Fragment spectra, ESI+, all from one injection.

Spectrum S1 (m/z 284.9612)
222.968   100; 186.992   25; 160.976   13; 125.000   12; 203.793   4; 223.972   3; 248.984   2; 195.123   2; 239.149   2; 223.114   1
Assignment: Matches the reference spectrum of Tris(2-chloroethyl) phosphate. Formula C6H12Cl3O4P, ion [M+H]+, structure O=P(OCCCl)(OCCCl)OCCCl. Belongs to Organic phosphoric acids and derivatives. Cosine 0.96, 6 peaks. RT 369 s.
Fragment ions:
248.984: C6H12Cl2O4P+

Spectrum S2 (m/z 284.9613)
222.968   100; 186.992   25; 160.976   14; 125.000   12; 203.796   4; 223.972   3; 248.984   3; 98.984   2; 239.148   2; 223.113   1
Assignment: Tris(2-chloroethyl) phosphate, C6H12Cl3O4P, [M+H]+, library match (level 2). SMILES O=P(OCCCl)(OCCCl)OCCCl. Belongs to Organic phosphoric acids and derivatives. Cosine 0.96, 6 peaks. RT 390 s.
Fragment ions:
248.984: C6H12Cl2O4P+

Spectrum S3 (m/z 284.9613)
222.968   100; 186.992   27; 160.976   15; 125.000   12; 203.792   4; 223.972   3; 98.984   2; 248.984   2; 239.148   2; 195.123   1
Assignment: [M+H]+ of Tris(2-chloroethyl) phosphate (C6H12Cl3O4P); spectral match. O=P(OCCCl)(OCCCl)OCCCl. Class: Organic acids and derivatives > Organic phosphoric acids and derivatives. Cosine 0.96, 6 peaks. RT 353 s.
Fragment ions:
248.984: C6H12Cl2O4P+

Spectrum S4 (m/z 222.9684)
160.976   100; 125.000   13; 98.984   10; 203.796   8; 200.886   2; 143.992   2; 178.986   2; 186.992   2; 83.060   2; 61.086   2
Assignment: Composition C4H10Cl2O4P+; not identified further. May be an in-source fragment. RT 370 s.

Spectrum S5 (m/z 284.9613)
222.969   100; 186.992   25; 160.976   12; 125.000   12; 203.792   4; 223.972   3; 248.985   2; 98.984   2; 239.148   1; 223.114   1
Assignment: Neutral formula C6H12Cl3O4P ([M+H]+); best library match Tris(2-chloroethyl) phosphate, SMILES O=P(OCCCl)(OCCCl)OCCCl. Compound class: Organic acids and derivatives / Organic phosphoric acids and derivatives. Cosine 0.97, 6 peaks. RT 358 s.
Fragment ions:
248.985: C6H12Cl2O4P+

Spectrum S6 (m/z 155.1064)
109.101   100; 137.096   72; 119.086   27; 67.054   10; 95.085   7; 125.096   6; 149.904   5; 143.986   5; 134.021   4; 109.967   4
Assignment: Composition C9H15O2+; not identified further. RT 322 s.
Fragment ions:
67.054: C5H7+
95.085: C7H11+
109.101: C8H13+
119.086: C9H11+
125.096: C8H13O+
137.096: C9H13O+

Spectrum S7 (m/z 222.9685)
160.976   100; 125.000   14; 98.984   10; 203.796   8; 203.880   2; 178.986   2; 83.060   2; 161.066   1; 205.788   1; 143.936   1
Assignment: Composition C4H10Cl2O4P+; not identified further. May be an in-source fragment. RT 391 s.

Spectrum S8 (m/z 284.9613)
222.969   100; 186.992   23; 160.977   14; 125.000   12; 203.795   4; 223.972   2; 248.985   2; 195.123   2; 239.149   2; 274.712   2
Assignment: C6H12Cl3O4P, seen as [M+H]+. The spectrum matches Tris(2-chloroethyl) phosphate, O(CCCl)P(=O)(OCCCl)OCCCl (MSI level 2). Class: Organic acids and derivatives > Organic phosphoric acids and derivatives. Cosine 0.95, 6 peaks. RT 407 s.
Fragment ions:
248.985: C6H12Cl2O4P+

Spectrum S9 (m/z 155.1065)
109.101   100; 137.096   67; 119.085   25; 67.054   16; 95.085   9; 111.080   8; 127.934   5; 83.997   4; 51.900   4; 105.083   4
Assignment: Composition C9H15O2+; not identified further. RT 343 s.
Fragment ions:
67.054: C5H7+
95.085: C7H11+
109.101: C8H13+
111.080: C7H11O+
119.085: C9H11+
137.096: C9H13O+

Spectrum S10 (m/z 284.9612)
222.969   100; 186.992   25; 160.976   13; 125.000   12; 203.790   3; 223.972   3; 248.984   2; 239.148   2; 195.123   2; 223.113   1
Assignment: C6H12Cl3O4P, seen as [M+H]+. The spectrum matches Tris(2-chloroethyl) phosphate, O=P(OCCCl)(OCCCl)OCCCl (MSI level 2). Belongs to Organic acids and derivatives / Organic phosphoric acids and derivatives. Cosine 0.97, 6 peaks. RT 316 s.
Fragment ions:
248.984: C6H12Cl2O4P+

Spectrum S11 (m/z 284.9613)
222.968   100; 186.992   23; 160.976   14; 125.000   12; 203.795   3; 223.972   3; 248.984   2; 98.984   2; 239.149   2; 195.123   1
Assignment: Putatively Tris(2-chloroethyl) phosphate (C6H12Cl3O4P, [M+H]+): ClCCOP(=O)(OCCCl)OCCCl. Belongs to Organic phosphoric acids and derivatives. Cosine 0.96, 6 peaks. RT 384 s.
Fragment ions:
248.984: C6H12Cl2O4P+

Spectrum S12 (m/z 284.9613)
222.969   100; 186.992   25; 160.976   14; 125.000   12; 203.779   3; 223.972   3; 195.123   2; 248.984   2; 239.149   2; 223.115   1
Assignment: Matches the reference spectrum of Tris(2-chloroethyl) phosphate. Formula C6H12Cl3O4P, ion [M+H]+, structure O=P(OCCCl)(OCCCl)OCCCl. Class: Organic acids and derivatives / Organic phosphoric acids and derivatives. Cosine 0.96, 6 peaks. RT 269 s.
Fragment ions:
248.984: C6H12Cl2O4P+

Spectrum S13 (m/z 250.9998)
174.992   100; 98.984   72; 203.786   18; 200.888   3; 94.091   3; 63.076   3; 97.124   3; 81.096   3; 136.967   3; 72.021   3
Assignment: Composition C6H14Cl2O4P+; not identified further. May be an in-source fragment. RT 330 s.

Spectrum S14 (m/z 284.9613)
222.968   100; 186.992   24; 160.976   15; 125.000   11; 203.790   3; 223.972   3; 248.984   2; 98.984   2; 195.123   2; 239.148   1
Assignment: Putatively Tris(2-chloroethyl) phosphate (C6H12Cl3O4P, [M+H]+): O=P(OCCCl)(OCCCl)OCCCl. Class: Organic acids and derivatives / Organic phosphoric acids and derivatives. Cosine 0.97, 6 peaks. RT 348 s.
Fragment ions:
248.984: C6H12Cl2O4P+

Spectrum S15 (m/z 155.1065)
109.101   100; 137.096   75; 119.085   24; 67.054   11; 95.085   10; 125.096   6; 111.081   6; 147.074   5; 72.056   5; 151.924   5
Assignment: Composition C9H15O2+; not identified further. RT 333 s.
Fragment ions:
67.054: C5H7+
95.085: C7H11+
109.101: C8H13+
111.081: C7H11O+
119.085: C9H11+
125.096: C8H13O+
137.096: C9H13O+

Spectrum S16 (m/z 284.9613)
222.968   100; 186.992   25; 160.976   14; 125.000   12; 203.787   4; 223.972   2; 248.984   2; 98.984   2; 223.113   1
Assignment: [M+H]+, C6H12Cl3O4P, O=P(OCCCl)(OCCCl)OCCCl, Tris(2-chloroethyl) phosphate [level 2]. Belongs to Organic phosphoric acids and derivatives. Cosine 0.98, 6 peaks. RT 306 s.
Fragment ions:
248.984: C6H12Cl2O4P+

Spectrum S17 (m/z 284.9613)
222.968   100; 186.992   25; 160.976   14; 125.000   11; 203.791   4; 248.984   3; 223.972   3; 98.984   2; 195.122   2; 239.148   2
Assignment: Tris(2-chloroethyl) phosphate, C6H12Cl3O4P, [M+H]+, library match (level 2). SMILES O=P(OCCCl)(OCCCl)OCCCl. Class: Organic acids and derivatives / Organic phosphoric acids and derivatives. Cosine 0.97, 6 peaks. RT 303 s.
Fragment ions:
248.984: C6H12Cl2O4P+

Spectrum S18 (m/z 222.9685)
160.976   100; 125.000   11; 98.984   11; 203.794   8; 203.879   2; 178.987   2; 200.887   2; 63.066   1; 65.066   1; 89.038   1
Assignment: Composition C4H10Cl2O4P+; not identified further. May be an in-source fragment. RT 354 s.

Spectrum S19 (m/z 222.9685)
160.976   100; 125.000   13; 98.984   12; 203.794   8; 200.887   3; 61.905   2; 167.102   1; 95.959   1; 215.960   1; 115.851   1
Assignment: Composition C4H10Cl2O4P+; not identified further. May be an in-source fragment. RT 380 s.

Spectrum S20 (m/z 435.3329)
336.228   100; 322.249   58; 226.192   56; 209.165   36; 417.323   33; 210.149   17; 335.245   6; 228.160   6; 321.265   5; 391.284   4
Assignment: Composition C24H43N4O3+; not identified further. Another ion of the same compound would help confirm this. RT 401 s.
Fragment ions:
209.165: C12H21N2O+
210.149: C12H20NO2+
226.192: C12H24N3O+
228.160: C12H22NO3+
321.265: C18H33N4O+
322.249: C18H32N3O2+
335.245: C18H31N4O2+
336.228: C18H30N3O3+
417.323: C24H41N4O2+

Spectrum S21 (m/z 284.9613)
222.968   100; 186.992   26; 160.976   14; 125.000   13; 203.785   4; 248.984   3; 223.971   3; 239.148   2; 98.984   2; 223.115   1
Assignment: Tris(2-chloroethyl) phosphate, C6H12Cl3O4P, [M+H]+, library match (level 2). SMILES O=P(OCCCl)(OCCCl)OCCCl. (Organic phosphoric acids and derivatives). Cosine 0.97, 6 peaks. RT 250 s.
Fragment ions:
248.984: C6H12Cl2O4P+

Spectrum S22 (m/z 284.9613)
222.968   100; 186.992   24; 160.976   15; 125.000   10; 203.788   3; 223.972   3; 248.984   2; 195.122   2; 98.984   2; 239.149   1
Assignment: C6H12Cl3O4P, seen as [M+H]+. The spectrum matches Tris(2-chloroethyl) phosphate, O=P(OCCCl)(OCCCl)OCCCl (MSI level 2). Compound class: Organic acids and derivatives > Organic phosphoric acids and derivatives. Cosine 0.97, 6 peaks. RT 263 s.
Fragment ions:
248.984: C6H12Cl2O4P+

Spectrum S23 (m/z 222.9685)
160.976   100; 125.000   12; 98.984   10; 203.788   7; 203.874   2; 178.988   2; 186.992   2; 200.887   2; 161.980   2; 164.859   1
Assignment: Composition C4H10Cl2O4P+; not identified further. May be an in-source fragment. RT 297 s.

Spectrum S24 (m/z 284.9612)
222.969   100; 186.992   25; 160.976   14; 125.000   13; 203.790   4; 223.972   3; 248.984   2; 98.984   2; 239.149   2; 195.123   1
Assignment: [M+H]+, C6H12Cl3O4P, O=P(OCCCl)(OCCCl)OCCCl, Tris(2-chloroethyl) phosphate [level 2]. Class: Organic acids and derivatives > Organic phosphoric acids and derivatives. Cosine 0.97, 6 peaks. RT 285 s.
Fragment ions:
248.984: C6H12Cl2O4P+

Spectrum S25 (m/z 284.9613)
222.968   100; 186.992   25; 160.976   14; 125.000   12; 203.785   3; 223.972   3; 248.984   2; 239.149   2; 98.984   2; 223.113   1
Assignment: C6H12Cl3O4P, seen as [M+H]+. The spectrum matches Tris(2-chloroethyl) phosphate, O=P(OCCCl)(OCCCl)OCCCl (MSI level 2). Class: Organic acids and derivatives > Organic phosphoric acids and derivatives. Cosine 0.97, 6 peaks. RT 274 s.
Fragment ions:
248.984: C6H12Cl2O4P+

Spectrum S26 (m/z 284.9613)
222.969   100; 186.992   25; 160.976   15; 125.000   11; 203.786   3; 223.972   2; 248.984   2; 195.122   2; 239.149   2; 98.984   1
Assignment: Neutral formula C6H12Cl3O4P ([M+H]+); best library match Tris(2-chloroethyl) phosphate, SMILES O=P(OCCCl)(OCCCl)OCCCl. (Organic acids and derivatives > Organic phosphoric acids and derivatives). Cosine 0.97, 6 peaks. RT 279 s.
Fragment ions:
248.984: C6H12Cl2O4P+

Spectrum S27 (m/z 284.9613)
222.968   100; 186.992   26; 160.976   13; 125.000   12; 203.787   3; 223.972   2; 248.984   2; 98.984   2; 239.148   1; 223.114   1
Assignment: [M+H]+, C6H12Cl3O4P, O=P(OCCCl)(OCCCl)OCCCl, Tris(2-chloroethyl) phosphate [level 2]. Compound class: Organic acids and derivatives / Organic phosphoric acids and derivatives. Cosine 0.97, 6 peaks. RT 258 s.
Fragment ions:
248.984: C6H12Cl2O4P+

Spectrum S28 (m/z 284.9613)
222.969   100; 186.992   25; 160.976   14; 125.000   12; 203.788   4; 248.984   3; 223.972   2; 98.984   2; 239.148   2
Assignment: Neutral formula C6H12Cl3O4P ([M+H]+); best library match Tris(2-chloroethyl) phosphate, SMILES O=P(OCCCl)(OCCCl)OCCCl. Compound class: Organic phosphoric acids and derivatives. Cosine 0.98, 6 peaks. RT 313 s.
Fragment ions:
248.984: C6H12Cl2O4P+

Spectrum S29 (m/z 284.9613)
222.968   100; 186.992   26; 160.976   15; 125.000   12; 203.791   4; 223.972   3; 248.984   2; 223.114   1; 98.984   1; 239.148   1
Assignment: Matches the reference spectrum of Tris(2-chloroethyl) phosphate. Formula C6H12Cl3O4P, ion [M+H]+, structure O=P(OCCCl)(OCCCl)OCCCl. Class: Organic acids and derivatives / Organic phosphoric acids and derivatives. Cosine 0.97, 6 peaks. RT 379 s.
Fragment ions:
248.984: C6H12Cl2O4P+

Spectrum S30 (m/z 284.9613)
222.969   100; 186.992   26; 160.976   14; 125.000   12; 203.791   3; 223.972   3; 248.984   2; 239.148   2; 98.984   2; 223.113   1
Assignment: Tris(2-chloroethyl) phosphate, C6H12Cl3O4P, [M+H]+, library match (level 2). SMILES O=P(OCCCl)(OCCCl)OCCCl. (Organic acids and derivatives / Organic phosphoric acids and derivatives). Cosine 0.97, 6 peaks. RT 290 s.
Fragment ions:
248.984: C6H12Cl2O4P+

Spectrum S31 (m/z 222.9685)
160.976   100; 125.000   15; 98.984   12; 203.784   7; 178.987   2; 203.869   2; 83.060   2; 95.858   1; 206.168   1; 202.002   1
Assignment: Composition C4H10Cl2O4P+; not identified further. May be an in-source fragment. RT 275 s.

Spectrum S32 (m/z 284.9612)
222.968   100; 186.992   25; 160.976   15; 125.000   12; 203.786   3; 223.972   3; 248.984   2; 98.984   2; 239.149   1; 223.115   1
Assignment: Level 2: Tris(2-chloroethyl) phosphate | C6H12Cl3O4P | [M+H]+ | O=P(OCCCl)(OCCCl)OCCCl. (Organic acids and derivatives / Organic phosphoric acids and derivatives). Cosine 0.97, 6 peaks. RT 242 s.
Fragment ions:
248.984: C6H12Cl2O4P+

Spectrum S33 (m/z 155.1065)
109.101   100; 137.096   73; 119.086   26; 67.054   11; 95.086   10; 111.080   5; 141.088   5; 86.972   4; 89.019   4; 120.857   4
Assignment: Composition C9H15O2+; not identified further. RT 338 s.
Fragment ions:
67.054: C5H7+
95.086: C7H11+
109.101: C8H13+
111.080: C7H11O+
119.086: C9H11+
137.096: C9H13O+

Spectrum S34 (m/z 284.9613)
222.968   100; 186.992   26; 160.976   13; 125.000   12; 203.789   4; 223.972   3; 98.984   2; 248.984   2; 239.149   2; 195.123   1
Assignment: [M+H]+, C6H12Cl3O4P, O=P(OCCCl)(OCCCl)OCCCl, Tris(2-chloroethyl) phosphate [level 2]. Compound class: Organic phosphoric acids and derivatives. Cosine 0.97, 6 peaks. RT 295 s.
Fragment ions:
248.984: C6H12Cl2O4P+

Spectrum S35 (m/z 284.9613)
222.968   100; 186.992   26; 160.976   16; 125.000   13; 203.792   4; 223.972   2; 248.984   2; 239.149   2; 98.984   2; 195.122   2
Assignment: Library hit: Tris(2-chloroethyl) phosphate; C6H12Cl3O4P; [M+H]+; O(CCCl)P(=O)(OCCCl)OCCCl. Compound class: Organic acids and derivatives > Organic phosphoric acids and derivatives. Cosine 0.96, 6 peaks. RT 363 s.
Fragment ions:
248.984: C6H12Cl2O4P+

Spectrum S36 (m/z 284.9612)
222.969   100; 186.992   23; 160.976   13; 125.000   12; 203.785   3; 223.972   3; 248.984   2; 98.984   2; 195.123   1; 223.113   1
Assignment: Neutral formula C6H12Cl3O4P ([M+H]+); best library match Tris(2-chloroethyl) phosphate, SMILES O=P(OCCCl)(OCCCl)OCCCl. A positional isomer or stereoisomer could give the same spectrum. (Organic acids and derivatives > Organic phosphoric acids and derivatives). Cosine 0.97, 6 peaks. RT 237 s.
Fragment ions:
248.984: C6H12Cl2O4P+

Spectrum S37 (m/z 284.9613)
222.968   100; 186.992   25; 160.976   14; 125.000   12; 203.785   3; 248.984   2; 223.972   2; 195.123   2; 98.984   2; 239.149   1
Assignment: Level 2: Tris(2-chloroethyl) phosphate | C6H12Cl3O4P | [M+H]+ | O=P(OCCCl)(OCCCl)OCCCl. (Organic acids and derivatives > Organic phosphoric acids and derivatives). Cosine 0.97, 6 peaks. RT 253 s.
Fragment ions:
248.984: C6H12Cl2O4P+

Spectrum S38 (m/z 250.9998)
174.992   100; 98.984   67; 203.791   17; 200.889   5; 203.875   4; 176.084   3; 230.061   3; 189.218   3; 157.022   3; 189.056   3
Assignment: Unassigned. RT 335 s.

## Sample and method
Organism: Chrysotila carterae
Acquired on: LTQ Orbitrap
Preparation in this study: Cultures with HP-20 resin, cells and resin extracted with ethyl acetate, dissolved in methanol at 1 mg/mL; ACE C18 column, water/acetonitrile with 0.1% formic acid gradient, LTQ Orbitrap, positive ESI, data-dependent MS/MS.
Strain: CCAP 961-5
Material: microalgal culture extract
Extract: ethyl acetate
Project: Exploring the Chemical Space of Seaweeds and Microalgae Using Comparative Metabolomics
